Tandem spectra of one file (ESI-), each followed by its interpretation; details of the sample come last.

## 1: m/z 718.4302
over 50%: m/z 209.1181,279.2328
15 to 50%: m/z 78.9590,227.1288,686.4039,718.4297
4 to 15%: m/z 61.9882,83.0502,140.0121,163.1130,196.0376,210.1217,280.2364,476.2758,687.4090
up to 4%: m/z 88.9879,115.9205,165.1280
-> Likely formula C36H66NO11P ([M-H]-, ion C36H65NO11P-). Class: Glycerophospholipids. (p = 0.96). CE 27.5.
Ranked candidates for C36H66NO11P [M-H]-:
- CCCCCCCCC=CCCCCCCCC(=O)OCC(COP(=O)(O)OCCN)OC(=O)CCCCCCCC(O)C=CC(=O)OC (in silico): 15%
- something else: 85%

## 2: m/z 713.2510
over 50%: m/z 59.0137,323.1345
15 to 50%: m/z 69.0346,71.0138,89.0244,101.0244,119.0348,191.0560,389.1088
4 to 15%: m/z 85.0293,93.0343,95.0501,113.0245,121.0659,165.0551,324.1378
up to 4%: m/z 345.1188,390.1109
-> Best ion formula, uncertain: C29H45O20-. (p = 0.59). CE 27.5.

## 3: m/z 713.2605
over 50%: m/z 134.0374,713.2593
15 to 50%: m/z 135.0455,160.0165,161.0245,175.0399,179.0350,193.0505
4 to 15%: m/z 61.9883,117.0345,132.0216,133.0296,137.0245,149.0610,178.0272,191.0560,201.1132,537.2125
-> Composition C40H41O12-; not identified further. (p = 1.00). CE 27.5.

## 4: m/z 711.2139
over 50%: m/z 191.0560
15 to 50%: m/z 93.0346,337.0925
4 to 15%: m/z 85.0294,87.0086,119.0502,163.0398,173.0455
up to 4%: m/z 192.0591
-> Composition C32H39O18-; not identified further. (p = 0.97). CE 27.5.

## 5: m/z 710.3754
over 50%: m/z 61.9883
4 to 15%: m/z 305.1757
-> No confident match or formula. CE 27.5.

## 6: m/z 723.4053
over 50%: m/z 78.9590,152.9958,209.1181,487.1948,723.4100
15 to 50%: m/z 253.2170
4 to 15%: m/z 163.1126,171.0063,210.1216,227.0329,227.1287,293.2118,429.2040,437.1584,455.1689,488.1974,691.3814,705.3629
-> Likely formula C35H65O13P ([M-H]-, ion C35H64O13P-). (p = 0.97). CE 27.5.

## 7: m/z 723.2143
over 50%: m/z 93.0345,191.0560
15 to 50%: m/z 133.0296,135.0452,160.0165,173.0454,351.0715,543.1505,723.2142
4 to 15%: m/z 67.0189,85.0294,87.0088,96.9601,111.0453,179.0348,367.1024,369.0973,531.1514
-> Likely formula C33H40O18 ([M-H]-, ion C33H39O18-). (p = 0.98). CE 27.5.

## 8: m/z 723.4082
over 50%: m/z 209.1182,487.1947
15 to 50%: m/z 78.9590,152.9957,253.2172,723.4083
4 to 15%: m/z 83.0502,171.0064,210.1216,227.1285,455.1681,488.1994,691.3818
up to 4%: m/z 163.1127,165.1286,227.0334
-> Likely formula C35H65O13P ([M-H]-, ion C35H64O13P-). Class: Glycerophospholipids. (p = 0.97). CE 27.5.

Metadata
Species named by the depositors: Nyssa sinensis
MS platform: Q Exactive
Dataset: Reference metabolome of Nyssa sinensis, several tissues, redundant spectra removed
